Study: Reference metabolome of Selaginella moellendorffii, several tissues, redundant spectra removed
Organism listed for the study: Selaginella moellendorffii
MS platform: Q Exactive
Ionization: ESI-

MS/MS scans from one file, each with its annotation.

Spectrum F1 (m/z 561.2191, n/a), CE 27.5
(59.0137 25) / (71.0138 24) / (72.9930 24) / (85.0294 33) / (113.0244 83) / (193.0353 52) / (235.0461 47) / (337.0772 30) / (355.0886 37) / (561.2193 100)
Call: Likely formula C25H38O14 ([M-H]-, ion C25H37O14-).
Peaks: 59.0137: C2H3O2-; 71.0138: C3H3O2-; 72.9930: C2HO3-; 85.0294: C4H5O2-; 113.0244: C5H5O3-; 193.0353: C6H9O7-; 235.0461: C8H11O8-; 337.0772: C12H17O11-; 355.0886: C12H19O12-; 561.2193: C25H37O14- (precursor)

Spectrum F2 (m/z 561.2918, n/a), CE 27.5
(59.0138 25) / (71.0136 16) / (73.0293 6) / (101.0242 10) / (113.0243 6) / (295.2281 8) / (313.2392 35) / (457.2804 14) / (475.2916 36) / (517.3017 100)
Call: Composition C27H45O12-; not identified further.
Peaks: 59.0138: C2H3O2-; 71.0136: C3H3O2-; 73.0293: C3H5O2-; 101.0242: C4H5O3-; 113.0243: C5H5O3-; 295.2281: C18H31O3-; 313.2392: C18H33O4-; 457.2804: C24H41O8-; 475.2916: C24H43O9-; 517.3017: C26H45O10-

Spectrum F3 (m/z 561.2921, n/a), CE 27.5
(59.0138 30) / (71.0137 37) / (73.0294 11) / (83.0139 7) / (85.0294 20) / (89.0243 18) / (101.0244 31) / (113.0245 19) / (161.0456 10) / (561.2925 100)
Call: Composition C27H45O12-; not identified further.
Peaks: 59.0138: C2H3O2-; 71.0137: C3H3O2-; 73.0294: C3H5O2-; 83.0139: C4H3O2-; 85.0294: C4H5O2-; 89.0243: C3H5O3-; 101.0244: C4H5O3-; 113.0245: C5H5O3-; 161.0456: C6H9O5-; 561.2925: C27H45O12- (precursor)

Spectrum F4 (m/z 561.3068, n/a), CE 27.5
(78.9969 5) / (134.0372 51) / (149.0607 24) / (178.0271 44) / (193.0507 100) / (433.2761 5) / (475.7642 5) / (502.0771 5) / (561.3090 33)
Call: Composition C31H45O9-; not identified further.
Peaks: 134.0372: C8H6O2-•; 149.0607: C9H9O2-; 178.0271: C9H6O4-•; 193.0507: C10H9O4-; 433.2761: C29H37O3-; 561.3090: C31H45O9- (precursor)

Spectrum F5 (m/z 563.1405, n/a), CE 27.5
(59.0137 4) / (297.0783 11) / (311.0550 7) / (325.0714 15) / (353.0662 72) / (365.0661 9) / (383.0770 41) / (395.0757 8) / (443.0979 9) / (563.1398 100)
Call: [M-H]- of C26H28O14: Isoschaftoside, O=c1cc(-c2ccc(O)cc2)oc2c(C3OC(CO)C(O)C(O)C3O)c(O)c(C3OCC(O)C(O)C3O)c(O)c12, or an isomer much like it.
Ranked candidates for C26H28O14 [M-H]-: 0.30 Schaftoside, O=c1cc(-c2ccc(O)cc2)oc2c(C3OCC(O)C(O)C3O)c(O)c(C3OC(CO)C(O)C(O)C3O)c(O)c12; 0.30 Isoschaftoside, O=c1cc(-c2ccc(O)cc2)oc2c(C3OC(CO)C(O)C(O)C3O)c(O)c(C3OCC(O)C(O)C3O)c(O)c12; 0.40 other
Peaks: 59.0137: C2H3O2-; 297.0783: C17H13O5-; 325.0714: C18H13O6-; 353.0662: C19H13O7-; 365.0661: C20H13O7-; 383.0770: C20H15O8-; 443.0979: C22H19O10-; 563.1398: C26H27O14- (precursor)

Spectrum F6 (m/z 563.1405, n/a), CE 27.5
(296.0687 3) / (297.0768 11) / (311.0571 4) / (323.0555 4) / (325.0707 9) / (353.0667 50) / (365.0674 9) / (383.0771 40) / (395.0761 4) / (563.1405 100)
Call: [M-H]- of C26H28O14: O=c1cc(-c2ccc(O)cc2)oc2c(C3OC(CO)C(O)C(O)C3O)c(O)c(C3OC(CO)C(O)C3O)c(O)c12, or an isomer much like it.
Ranked candidates for C26H28O14 [M-H]-: 0.14 Schaftoside, O=c1cc(-c2ccc(O)cc2)oc2c(C3OCC(O)C(O)C3O)c(O)c(C3OC(CO)C(O)C(O)C3O)c(O)c12; 0.11 Isoschaftoside, O=c1cc(-c2ccc(O)cc2)oc2c(C3OC(CO)C(O)C(O)C3O)c(O)c(C3OCC(O)C(O)C3O)c(O)c12; 0.05 Apigenin 6-C-glucoside 8-C-arabinoside, O=c1cc(-c2ccc(O)cc2)oc2c(C3OC(CO)C(O)C3O)c(O)c(C3OC(CO)C(O)C(O)C3O)c(O)c12; 0.03 O=c1cc(-c2ccc(O)cc2)oc2c(C3OC(CO)C(O)C(O)C3O)c(O)c(C3OC(CO)C(O)C3O)c(O)c12; 0.67 other
Peaks: 297.0768: C17H13O5-; 311.0571: C17H11O6-; 353.0667: C19H13O7-; 365.0674: C20H13O7-; 383.0771: C20H15O8-; 563.1405: C26H27O14- (precursor)

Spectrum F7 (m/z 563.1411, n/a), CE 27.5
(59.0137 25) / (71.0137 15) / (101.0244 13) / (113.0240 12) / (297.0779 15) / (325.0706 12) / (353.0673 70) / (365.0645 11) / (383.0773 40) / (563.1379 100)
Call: Formula C26H28O14, ion [M-H]-. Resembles Isoschaftoside (O=c1cc(-c2ccc(O)cc2)oc2c(C3OC(CO)C(O)C(O)C3O)c(O)c(C3OCC(O)C(O)C3O)c(O)c12) but not peak for peak; possibly an isomer. Alternative with the same formula: Schaftoside (O=c1cc(-c2ccc(O)cc2)oc2c(C3OCC(O)C(O)C3O)c(O)c(C3OC(CO)C(O)C(O)C3O)c(O)c12).
Peaks: 297.0779: C17H13O5-; 353.0673: C19H13O7-; 383.0773: C20H15O8-; 563.1379: C26H27O14- (precursor)

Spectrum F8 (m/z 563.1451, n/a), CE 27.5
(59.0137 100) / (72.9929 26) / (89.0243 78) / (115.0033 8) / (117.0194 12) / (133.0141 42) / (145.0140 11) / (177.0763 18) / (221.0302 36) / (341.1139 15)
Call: Likely formula C19H32O19 ([M-H]-, ion C19H31O19-).
Peaks: 59.0137: C2H3O2-; 72.9929: C2HO3-; 89.0243: C3H5O3-; 115.0033: C4H3O4-; 117.0194: C4H5O4-; 133.0141: C4H5O5-; 145.0140: C5H5O5-; 177.0763: C7H13O5-; 221.0302: C7H9O8-

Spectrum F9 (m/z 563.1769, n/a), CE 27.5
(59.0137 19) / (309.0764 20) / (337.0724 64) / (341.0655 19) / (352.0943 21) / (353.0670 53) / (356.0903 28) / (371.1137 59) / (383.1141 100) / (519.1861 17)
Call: Likely formula C27H32O13 ([M-H]-, ion C27H31O13-).
Peaks: 59.0137: C2H3O2-; 309.0764: C18H13O5-; 337.0724: C19H13O6-; 353.0670: C19H13O7-; 356.0903: C19H16O7-•; 371.1137: C20H19O7-; 383.1141: C21H19O7-

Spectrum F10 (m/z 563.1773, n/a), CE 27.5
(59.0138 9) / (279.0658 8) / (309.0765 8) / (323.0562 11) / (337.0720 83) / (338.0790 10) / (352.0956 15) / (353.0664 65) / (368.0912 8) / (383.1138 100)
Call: Likely formula C27H32O13 ([M-H]-, ion C27H31O13-).
Peaks: 59.0138: C2H3O2-; 309.0765: C18H13O5-; 323.0562: C18H11O6-; 337.0720: C19H13O6-; 352.0956: C20H16O6-•; 353.0664: C19H13O7-; 383.1138: C21H19O7-

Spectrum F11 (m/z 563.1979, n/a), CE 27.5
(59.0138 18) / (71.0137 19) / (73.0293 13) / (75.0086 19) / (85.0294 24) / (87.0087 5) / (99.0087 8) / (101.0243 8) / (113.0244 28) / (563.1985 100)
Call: Composition C24H35O15-; not identified further.
Peaks: 59.0138: C2H3O2-; 71.0137: C3H3O2-; 73.0293: C3H5O2-; 75.0086: C2H3O3-; 85.0294: C4H5O2-; 87.0087: C3H3O3-; 99.0087: C4H3O3-; 101.0243: C4H5O3-; 113.0244: C5H5O3-; 563.1985: C24H35O15- (precursor)

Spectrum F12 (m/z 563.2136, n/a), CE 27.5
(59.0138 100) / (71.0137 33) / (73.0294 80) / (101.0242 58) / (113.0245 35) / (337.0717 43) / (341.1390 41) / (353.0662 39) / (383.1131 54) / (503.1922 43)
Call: Composition C28H35O12-; not identified further.
Peaks: 59.0138: C2H3O2-; 71.0137: C3H3O2-; 73.0294: C3H5O2-; 101.0242: C4H5O3-; 113.0245: C5H5O3-; 341.1390: C20H21O5-; 383.1131: C21H19O7-; 503.1922: C26H31O10-
